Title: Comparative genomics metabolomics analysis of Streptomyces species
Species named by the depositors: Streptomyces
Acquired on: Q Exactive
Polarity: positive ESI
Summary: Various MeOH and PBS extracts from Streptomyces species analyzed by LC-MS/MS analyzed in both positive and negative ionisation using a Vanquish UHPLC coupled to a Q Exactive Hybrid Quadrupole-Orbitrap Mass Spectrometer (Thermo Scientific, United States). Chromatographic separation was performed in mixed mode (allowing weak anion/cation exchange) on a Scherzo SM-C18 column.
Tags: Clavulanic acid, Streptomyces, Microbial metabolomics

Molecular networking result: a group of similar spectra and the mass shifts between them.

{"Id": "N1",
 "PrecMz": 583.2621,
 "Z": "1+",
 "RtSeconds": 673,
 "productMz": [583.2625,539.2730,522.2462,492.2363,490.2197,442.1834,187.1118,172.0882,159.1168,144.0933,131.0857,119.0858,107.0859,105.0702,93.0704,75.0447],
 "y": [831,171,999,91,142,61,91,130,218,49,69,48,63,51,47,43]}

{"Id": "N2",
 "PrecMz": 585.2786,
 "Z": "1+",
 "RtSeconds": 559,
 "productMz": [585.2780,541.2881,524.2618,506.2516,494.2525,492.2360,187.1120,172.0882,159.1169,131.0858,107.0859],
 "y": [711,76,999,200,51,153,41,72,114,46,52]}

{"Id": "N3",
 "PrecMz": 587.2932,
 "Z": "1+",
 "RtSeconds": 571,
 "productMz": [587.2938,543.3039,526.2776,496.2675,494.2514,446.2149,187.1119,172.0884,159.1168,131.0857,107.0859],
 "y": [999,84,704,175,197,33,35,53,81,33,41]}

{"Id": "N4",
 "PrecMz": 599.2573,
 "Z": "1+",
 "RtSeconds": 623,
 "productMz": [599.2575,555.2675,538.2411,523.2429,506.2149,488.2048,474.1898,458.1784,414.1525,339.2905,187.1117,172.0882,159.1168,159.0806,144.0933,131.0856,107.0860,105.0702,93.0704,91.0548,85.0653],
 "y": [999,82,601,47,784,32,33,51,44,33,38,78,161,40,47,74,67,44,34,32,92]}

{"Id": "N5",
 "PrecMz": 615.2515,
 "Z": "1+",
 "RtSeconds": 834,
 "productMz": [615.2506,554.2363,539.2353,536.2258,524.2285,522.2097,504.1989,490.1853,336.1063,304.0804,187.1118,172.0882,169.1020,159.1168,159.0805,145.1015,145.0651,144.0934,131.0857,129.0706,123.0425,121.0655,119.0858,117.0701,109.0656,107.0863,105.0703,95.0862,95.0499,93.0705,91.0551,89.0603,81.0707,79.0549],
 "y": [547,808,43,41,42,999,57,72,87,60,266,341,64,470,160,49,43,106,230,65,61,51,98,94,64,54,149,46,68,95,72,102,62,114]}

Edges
N3 - N1: 4.0311 (+H4)
N2 - N1: 2.0165 (+H2)
N4 - N1: 15.9952 (+O)
N5 - N1: 31.9894 (+O2)

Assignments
N1: Geldanamycin, C29H40N2O9, [M+Na]+, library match (level 2). SMILES COc1c(O)cc2c(O)c1C=C(C)CC(OC)C(O)C(C)C=C(C)C(OC(N)=O)C(OC)C=CC=C(C)C(=O)N2
N3: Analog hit: Geldanamycin | COc1c(O)cc2c(O)c1C=C(C)CC(OC)C(O)C(C)C=C(C)C(OC(N)=O)C(OC)C=CC=C(C)C(=O)N2 | [M+Na]+ | delta +4.0313 | +H4. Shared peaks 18, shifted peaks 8. That gives C29H44N2O9 ([M+Na]+). Most simply four more hydrogens, position undetermined. Treat the relationship as a lead only.
N2: Level 3: related to the [M+Na]+ ion of Geldanamycin, COc1c(O)cc2c(O)c1C=C(C)CC(OC)C(O)C(C)C=C(C)C(OC(N)=O)C(OC)C=CC=C(C)C(=O)N2, with +H2 (+2.0157 Da). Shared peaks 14, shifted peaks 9. So [M+Na]+ of C29H42N2O9. Treat the relationship as a lead only.
N4: Level 3: related to the [M+Na]+ ion of Geldanamycin, COc1c(O)cc2c(O)c1C=C(C)CC(OC)C(O)C(C)C=C(C)C(OC(N)=O)C(OC)C=CC=C(C)C(=O)N2, with +O (+15.9949 Da). (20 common, 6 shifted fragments) Likely C29H40N2O10, observed as [M+Na]+. The formula is firmer than the structure.
N5: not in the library; C29H40N2O11 as [M+Na]+, related to N1 by +O2. Most simply two more oxygens, position undetermined.
